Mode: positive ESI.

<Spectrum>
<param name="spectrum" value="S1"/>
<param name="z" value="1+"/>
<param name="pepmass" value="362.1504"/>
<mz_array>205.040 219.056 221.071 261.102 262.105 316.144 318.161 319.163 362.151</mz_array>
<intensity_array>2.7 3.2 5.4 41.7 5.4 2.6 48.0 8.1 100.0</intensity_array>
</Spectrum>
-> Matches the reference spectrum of Levofloxacin. Formula C18H20FN3O4, ion [M+H]+, structure CC1COc2c(N3CCN(C)CC3)c(F)cc3c(=O)c(C(=O)O)cn1c23. tR 2.8 min.
Fragment ions: 362.151 = precursor | 318.161 = C17H21FN3O2+ | 316.144 = C17H19FN3O2+ | 221.071 = C11H10FN2O2+ | 219.056 = C11H8FN2O2+ | 205.040 = C10H6FN2O2+

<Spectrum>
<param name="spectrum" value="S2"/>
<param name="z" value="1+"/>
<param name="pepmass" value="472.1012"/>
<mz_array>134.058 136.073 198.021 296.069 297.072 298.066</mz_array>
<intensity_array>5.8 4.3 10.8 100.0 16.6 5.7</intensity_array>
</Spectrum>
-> Likely formula C18H21N3O10S ([M+H]+, ion C18H22N3O10S+). (p = 0.92). tR 2.4 min.
Possible structures for C18H21N3O10S [M+H]+ (probability): CC(=O)Nc1ccc(S(=O)(=O)N(c2cc(C)on2)C2OC(C(=O)O)C(O)C(O)C2O)cc1 (in silico): 18% | CC(=O)Nc1ccc(S(=O)(=O)Nc2cc(CC3OC(C(=O)O)C(O)C(O)C3O)on2)cc1 (in silico): 3% | none of these: 79%
Fragment ions: 136.073 = C8H10NO+ | 134.058 = C8H8NO+

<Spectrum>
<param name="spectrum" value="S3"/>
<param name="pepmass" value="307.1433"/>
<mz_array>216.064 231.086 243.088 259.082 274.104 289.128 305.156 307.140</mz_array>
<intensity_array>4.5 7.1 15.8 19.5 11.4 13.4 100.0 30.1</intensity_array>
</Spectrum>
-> Unassigned. tR 2.4 min.

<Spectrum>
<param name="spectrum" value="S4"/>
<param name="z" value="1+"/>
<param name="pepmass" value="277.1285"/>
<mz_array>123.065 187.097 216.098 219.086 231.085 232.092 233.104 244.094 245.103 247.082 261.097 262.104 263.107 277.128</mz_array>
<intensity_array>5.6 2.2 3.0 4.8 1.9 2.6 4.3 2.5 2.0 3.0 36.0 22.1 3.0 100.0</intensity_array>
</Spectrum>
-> Putatively 3-Desmethyltrimethoprim (C13H16N4O3, [M+H]+): C(c1cc(O)c(OC)c(OC)c1)c1cnc(N)nc1N Alternative with the same formula: 4-Desmethyltrimethoprim (COc1cc(Cc2cnc(N)nc2N)cc(OC)c1O). tR 2.4 min.
Fragment ions: 277.128 = precursor | 261.097 = C12H13N4O3+ | 247.082 = C11H11N4O3+ | 245.103 = C12H13N4O2+ | 231.085 = C11H11N4O2+ | 219.086 = C10H11N4O2+ | 187.097 = C10H11N4+ | 123.065 = C5H7N4+

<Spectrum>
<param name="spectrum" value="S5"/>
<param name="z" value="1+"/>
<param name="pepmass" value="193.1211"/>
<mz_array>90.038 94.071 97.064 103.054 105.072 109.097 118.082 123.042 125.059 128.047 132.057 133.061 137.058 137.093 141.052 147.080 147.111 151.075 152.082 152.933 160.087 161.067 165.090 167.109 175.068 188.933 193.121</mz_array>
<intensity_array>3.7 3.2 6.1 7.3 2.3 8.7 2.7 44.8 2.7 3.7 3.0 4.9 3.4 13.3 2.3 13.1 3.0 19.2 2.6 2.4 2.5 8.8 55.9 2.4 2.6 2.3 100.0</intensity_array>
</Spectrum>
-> Ion formula C12H17O2+; adduct and structure open. (p = 0.99). tR 2.5 min.
Fragment ions: 193.121 = precursor | 165.090 = C10H13O2+ | 151.075 = C9H11O2+ | 147.080 = C10H11O+ | 137.058 = C8H9O2+ | 125.059 = C7H9O2+ | 123.042 = C7H7O2+ | 103.054 = C8H7+ | 97.064 = C6H9O+

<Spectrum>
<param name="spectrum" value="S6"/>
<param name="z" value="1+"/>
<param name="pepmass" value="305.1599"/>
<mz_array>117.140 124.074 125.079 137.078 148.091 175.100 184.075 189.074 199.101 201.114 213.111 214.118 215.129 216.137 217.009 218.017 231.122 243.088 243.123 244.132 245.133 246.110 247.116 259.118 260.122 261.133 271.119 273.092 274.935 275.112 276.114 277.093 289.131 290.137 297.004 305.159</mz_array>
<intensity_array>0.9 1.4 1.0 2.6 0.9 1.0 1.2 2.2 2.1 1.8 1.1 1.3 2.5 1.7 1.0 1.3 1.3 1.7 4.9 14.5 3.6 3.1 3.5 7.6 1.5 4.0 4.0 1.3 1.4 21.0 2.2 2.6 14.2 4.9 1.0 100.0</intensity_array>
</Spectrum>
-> Likely formula C15H20N4O3 ([M+H]+, ion C15H21N4O3+). (p = 0.93). tR 2.7 min.
Possible structures for C15H20N4O3 [M+H]+ (probability): COc1cc(Cc2c(C)nc(N)nc2N)cc(OC)c1OC: 20% | COc1cc(Nc2cc(N(C)C)ncn2)cc(OC)c1OC: 6% | CNc1ncc(Cc2cc(OC)c(OC)c(OC)c2)c(N)n1: 6% | none of these: 68%
Fragment ions: 305.159 = precursor | 275.112 = C13H15N4O3+ | 271.119 = C14H15N4O2+ | 261.133 = C13H17N4O2+ | 259.118 = C13H15N4O2+ | 247.116 = C12H15N4O2+ | 246.110 = C14H16NO3+ | 243.123 = C13H15N4O+ | 231.122 = C12H15N4O+ | 216.137 = C14H18NO+ | 214.118 = C9H16N3O3+ | 213.111 = C12H13N4+ | 189.074 = C9H9N4O+ | 184.075 = C12H10NO+

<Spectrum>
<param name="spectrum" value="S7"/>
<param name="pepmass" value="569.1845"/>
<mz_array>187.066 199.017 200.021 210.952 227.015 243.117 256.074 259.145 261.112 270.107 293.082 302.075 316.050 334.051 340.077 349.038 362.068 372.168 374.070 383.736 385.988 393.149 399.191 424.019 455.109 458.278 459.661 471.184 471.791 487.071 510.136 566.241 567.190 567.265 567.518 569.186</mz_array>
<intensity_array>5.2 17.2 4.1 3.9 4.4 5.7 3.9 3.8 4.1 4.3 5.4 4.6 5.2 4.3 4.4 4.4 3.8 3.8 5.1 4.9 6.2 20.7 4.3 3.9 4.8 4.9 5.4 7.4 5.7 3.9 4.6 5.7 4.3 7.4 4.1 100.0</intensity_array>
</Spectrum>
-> No annotation. tR 2.5 min.

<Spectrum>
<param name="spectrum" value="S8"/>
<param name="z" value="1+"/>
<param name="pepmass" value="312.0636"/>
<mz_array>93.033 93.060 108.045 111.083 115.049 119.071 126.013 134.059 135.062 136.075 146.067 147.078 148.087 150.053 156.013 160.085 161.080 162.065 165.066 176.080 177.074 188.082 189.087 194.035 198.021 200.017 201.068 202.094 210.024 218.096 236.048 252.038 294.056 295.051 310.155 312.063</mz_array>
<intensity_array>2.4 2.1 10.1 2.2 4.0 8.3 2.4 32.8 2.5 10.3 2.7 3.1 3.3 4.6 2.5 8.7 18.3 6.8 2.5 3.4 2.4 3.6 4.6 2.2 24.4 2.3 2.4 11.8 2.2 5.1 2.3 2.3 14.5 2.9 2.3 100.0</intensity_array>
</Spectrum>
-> Likely formula C12H13N3O5S ([M+H]+, ion C12H14N3O5S+). Likely class: Benzene and substituted derivatives. (p = 0.87). tR 2.7 min.
Possible structures for C12H13N3O5S [M+H]+ (probability): N4-acetyl-5-hydroxysulfamethoxazole*, CC(=O)Nc1ccc(S(=O)(=O)Nc2cc(CO)on2)cc1: 30% | COc1cc(NS(=O)(=O)c2ccc(NC(C)=O)cc2)no1 (in silico): 4% | none of these: 66%
Fragment ions: 312.063 = precursor | 236.048 = C10H10N3O2S+ | 198.021 = C8H8NO3S+ | 176.080 = C9H10N3O+ | 165.066 = C8H9N2O2+ | 162.065 = C8H8N3O+ | 160.085 = C9H10N3+ | 150.053 = C8H8NO2+ | 147.078 = C10H11O+ | 136.075 = C8H10NO+ | 134.059 = C8H8NO+ | 115.049 = C4H7N2O2+ | 93.033 = C6H5O+

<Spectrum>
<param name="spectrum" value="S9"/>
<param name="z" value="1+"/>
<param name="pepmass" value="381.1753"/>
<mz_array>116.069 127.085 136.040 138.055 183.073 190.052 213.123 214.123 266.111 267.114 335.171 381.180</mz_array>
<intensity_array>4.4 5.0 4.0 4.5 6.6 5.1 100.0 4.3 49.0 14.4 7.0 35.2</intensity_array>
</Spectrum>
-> Likely formula C17H24N4O6 ([M+H]+, ion C17H25N4O6+). (p = 0.91). tR 2.2 min.
Possible structures for C17H24N4O6 [M+H]+ (probability): O=C1CCC(C(=O)NCC(=O)N2CCCC2C(=O)N2CCCC2C(=O)O)N1 (in silico): 19% | none of these: 81%
Fragment ions: 335.171 = C16H23N4O4+ | 266.111 = C12H16N3O4+ | 213.123 = C10H17N2O3+ | 138.055 = C7H8NO2+ | 127.085 = C6H11N2O+ | 116.069 = C5H10NO2+

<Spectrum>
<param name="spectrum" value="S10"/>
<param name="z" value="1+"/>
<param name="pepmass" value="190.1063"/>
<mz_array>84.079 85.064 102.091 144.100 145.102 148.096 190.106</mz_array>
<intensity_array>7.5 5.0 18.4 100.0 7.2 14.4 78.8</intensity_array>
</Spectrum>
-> Ion formula C8H16NO4+; adduct and structure open. (p = 1.00). tR 0.7 min.
Fragment ions: 190.106 = precursor | 148.096 = C6H14NO3+ | 144.100 = C7H14NO2+ | 102.091 = C5H12NO+ | 85.064 = C5H9O+ | 84.079 = C5H10N+

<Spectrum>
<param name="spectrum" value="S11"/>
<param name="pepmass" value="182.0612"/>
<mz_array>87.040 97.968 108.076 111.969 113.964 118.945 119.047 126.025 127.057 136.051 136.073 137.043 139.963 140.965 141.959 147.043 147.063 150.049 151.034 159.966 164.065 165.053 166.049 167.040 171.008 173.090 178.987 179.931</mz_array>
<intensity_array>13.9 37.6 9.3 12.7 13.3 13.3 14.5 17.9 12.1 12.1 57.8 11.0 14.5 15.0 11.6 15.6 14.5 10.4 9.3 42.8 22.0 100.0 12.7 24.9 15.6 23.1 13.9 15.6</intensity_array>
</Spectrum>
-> Unassigned. tR 0.6 min.

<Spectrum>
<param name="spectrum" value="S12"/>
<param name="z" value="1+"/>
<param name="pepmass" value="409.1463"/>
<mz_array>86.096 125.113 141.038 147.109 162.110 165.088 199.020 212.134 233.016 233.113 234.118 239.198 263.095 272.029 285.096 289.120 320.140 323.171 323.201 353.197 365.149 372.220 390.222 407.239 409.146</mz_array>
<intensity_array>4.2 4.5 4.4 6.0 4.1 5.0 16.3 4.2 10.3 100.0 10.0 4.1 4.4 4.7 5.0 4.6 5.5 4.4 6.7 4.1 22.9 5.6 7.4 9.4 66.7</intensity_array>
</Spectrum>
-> Likely formula C18H26O9 ([M+Na]+, ion C18H26NaO9+). Another ion of the same compound would help confirm this. (p = 0.90). tR 2.5 min.
Fragment ions: 409.146 = precursor | 285.096 = C13H17O7+ | 233.113 = C12H18NaO3+ | 199.020 = C6H8NaO6+ | 141.038 = C3H9O6+

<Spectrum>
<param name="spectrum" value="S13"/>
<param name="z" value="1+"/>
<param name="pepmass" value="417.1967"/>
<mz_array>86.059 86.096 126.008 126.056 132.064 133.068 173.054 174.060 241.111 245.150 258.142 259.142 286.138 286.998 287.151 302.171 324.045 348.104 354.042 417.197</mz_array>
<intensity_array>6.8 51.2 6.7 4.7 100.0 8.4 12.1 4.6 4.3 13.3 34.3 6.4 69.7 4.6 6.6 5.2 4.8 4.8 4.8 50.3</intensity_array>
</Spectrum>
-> Likely formula C17H28N4O8 ([M+H]+, ion C17H29N4O8+). (p = 0.95). tR 2.2 min.
Possible structures for C17H28N4O8 [M+H]+ (probability): CCC(C)C(NC(=O)C(CC(=O)O)NC(=O)CN)C(=O)N1CC(O)CC1C(=O)O (in silico): 7% | CC(C)CC(NC(=O)CNC(=O)C(N)CC(=O)O)C(=O)N1CC(O)CC1C(=O)O (in silico): 7% | CCC(C)C(NC(=O)CNC(=O)C(N)CC(=O)O)C(=O)N1CC(O)CC1C(=O)O (in silico): 4% | none of these: 82%
Fragment ions: 417.197 = precursor | 287.151 = C8H23N4O7+ | 286.138 = C12H20N3O5+ | 259.142 = C15H19N2O2+ | 258.142 = C11H20N3O4+ | 241.111 = C6H17N4O6+ | 173.054 = C6H9N2O4+ | 132.064 = C5H10NO3+ | 126.056 = C6H8NO2+ | 86.096 = C5H12N+ | 86.059 = C4H8NO+

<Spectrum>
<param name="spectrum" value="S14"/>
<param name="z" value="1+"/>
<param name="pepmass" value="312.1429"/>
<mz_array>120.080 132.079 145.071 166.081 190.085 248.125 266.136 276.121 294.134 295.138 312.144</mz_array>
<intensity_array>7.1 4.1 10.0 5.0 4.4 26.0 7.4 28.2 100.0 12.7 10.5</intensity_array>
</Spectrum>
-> Likely formula C15H21NO6 ([M+H]+, ion C15H22NO6+). (p = 0.97). tR 2.0 min.
Possible structures for C15H21NO6 [M+H]+ (probability): CC1OC(O)(CNC(Cc2ccccc2)C(=O)O)C(O)C1O (in silico): 14% | CC1OC(O)C(NC(Cc2ccccc2)C(=O)O)C(O)C1O (in silico): 3% | none of these: 83%
Fragment ions: 312.144 = precursor | 294.134 = C15H20NO5+ | 276.121 = C15H18NO4+ | 266.136 = C14H20NO4+ | 248.125 = C14H18NO3+ | 190.085 = C11H12NO2+ | 132.079 = C9H10N+ | 120.080 = C8H10N+

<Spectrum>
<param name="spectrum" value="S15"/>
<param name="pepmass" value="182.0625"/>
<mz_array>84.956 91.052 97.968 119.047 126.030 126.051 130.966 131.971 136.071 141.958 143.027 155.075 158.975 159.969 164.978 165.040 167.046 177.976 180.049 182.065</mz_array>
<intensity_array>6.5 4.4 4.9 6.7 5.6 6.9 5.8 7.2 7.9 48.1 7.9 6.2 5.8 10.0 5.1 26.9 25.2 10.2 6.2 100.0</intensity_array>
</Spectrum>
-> Not annotated. tR 0.8 min.

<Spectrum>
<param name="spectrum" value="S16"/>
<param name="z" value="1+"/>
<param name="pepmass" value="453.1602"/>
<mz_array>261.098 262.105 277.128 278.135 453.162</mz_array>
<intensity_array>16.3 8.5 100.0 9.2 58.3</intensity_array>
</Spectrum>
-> Likely formula C19H24N4O9 ([M+H]+, ion C19H25N4O9+). (p = 0.90). tR 2.1 min.
Fragment ions: 453.162 = precursor | 277.128 = C13H17N4O3+ | 262.105 = C14H16NO4+

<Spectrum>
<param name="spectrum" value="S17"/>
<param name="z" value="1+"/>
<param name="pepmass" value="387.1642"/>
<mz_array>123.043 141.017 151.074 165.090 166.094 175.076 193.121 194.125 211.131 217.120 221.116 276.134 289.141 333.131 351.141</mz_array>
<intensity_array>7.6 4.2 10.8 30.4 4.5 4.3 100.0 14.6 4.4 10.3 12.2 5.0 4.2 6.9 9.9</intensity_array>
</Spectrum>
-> Likely formula C18H26O9 ([M+H]+, ion C18H27O9+). (p = 0.94). tR 2.6 min.
Fragment ions: 351.141 = C18H23O7+ | 333.131 = C18H21O6+ | 289.141 = C17H21O4+ | 221.116 = C13H17O3+ | 217.120 = C14H17O2+ | 211.131 = C12H19O3+ | 193.121 = C12H17O2+ | 165.090 = C10H13O2+ | 151.074 = C9H11O2+ | 141.017 = C6H5O4+ | 123.043 = C7H7O2+

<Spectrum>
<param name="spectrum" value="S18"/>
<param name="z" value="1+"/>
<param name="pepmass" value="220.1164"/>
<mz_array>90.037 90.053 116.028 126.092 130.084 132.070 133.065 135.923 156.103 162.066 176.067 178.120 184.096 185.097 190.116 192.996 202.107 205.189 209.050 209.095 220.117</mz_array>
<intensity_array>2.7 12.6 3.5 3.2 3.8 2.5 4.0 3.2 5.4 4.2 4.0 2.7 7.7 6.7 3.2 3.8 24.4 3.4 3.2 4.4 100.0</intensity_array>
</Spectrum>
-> Ion formula C9H18NO5+; adduct and structure open. (p = 0.93). tR 1.4 min.
Possible structures for C9H17NO5 [M+H]+ (probability): pantothenic acid, CC(C)(CO)C(O)C(=O)NCCC(=O)O: 33% | Hyacinthacine c4, CC1C(O)C(O)C2C(O)C(O)C(CO)N12: 5% | 3-(4,6-dihydroxyhexanoylamino)propanoic acid, O=C(O)CCNC(=O)CCC(O)CCO: 3% | none of these: 59%
Fragment ions: 220.117 = precursor | 202.107 = C9H16NO4+ | 184.096 = C9H14NO3+ | 130.084 = C6H12NO2+ | 126.092 = C7H12NO+ | 90.053 = C3H8NO2+

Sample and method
Organism: Homo sapiens
Mass spectrometer: maXis
Study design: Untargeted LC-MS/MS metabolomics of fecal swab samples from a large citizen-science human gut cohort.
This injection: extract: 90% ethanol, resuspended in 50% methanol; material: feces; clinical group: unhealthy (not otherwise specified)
Project: AmericanGut3K dataset
